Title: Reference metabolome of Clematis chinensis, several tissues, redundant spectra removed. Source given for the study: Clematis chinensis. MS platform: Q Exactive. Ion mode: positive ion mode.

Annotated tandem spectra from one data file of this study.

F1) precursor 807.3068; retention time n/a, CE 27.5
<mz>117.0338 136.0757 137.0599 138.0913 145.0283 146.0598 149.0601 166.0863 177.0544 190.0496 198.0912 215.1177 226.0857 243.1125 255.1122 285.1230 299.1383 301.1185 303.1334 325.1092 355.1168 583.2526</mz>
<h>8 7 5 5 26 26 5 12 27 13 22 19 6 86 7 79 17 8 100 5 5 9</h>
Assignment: Not annotated.

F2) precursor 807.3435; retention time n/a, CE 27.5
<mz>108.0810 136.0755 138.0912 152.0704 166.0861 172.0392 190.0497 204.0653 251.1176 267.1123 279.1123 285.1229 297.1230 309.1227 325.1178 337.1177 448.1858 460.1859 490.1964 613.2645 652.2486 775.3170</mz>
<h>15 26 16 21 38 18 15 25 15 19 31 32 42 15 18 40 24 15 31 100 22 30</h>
<label>"C7H10N+" "C8H10NO+" "C8H12NO+" "C8H10NO2+" "C9H12NO2+" "C10H6NO2+" "C10H8NO3+" "C11H10NO3+" "C16H15N2O+" "C16H15N2O2+" "C17H15N2O2+" "C16H17N2O3+" "C17H17N2O3+" "C18H17N2O3+" "C18H17N2O4+" "C19H17N2O4+" "C25H26N3O5+" "C26H26N3O5+" "C27H28N3O6+" "" "C33H38N3O11+" "C40H47N4O12+ (CH4O lost)"</label>
Assignment: Likely formula C41H50N4O13 ([M+H]+, ion C41H51N4O13+). Class: Tetrapyrroles and derivatives. Estimated probability 0.98.
Ranked candidates for C41H50N4O13 [M+H]+: C=CC1=C(C)C(Cc2[nH]c(C3c4[nH]c(Cc5[nH]c(C=O)c(C)c5CCOC5OC(CO)C(O)C(O)C5O)c(C)c4C(=O)C3C(=O)OC)c(CCC(=O)O)c2C)NC1=O: 0.47; none of these: 0.53

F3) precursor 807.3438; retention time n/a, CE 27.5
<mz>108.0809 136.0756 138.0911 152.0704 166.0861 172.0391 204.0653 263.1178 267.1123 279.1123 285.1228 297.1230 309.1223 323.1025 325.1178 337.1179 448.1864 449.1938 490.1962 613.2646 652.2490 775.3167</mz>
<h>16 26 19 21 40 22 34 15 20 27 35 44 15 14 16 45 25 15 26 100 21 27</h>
<label>"C7H10N+" "C8H10NO+" "C8H12NO+" "C8H10NO2+" "C9H12NO2+" "C10H6NO2+" "C11H10NO3+" "C17H15N2O+" "C16H15N2O2+" "C17H15N2O2+" "C16H17N2O3+" "C17H17N2O3+" "C18H17N2O3+" "C18H15N2O4+" "C18H17N2O4+" "C19H17N2O4+" "C25H26N3O5+" "C22H29N2O8+" "C27H28N3O6+" "" "C33H38N3O11+" "C40H47N4O12+ (CH4O lost)"</label>
Assignment: Likely formula C41H50N4O13 ([M+H]+, ion C41H51N4O13+). Estimated probability 0.98.
Ranked candidates for C41H50N4O13 [M+H]+: C=CC1=C(C)C(Cc2[nH]c(C3c4[nH]c(Cc5[nH]c(C=O)c(C)c5CCOC5OC(CO)C(O)C(O)C5O)c(C)c4C(=O)C3C(=O)OC)c(CCC(=O)O)c2C)NC1=O: 0.47; none of these: 0.53
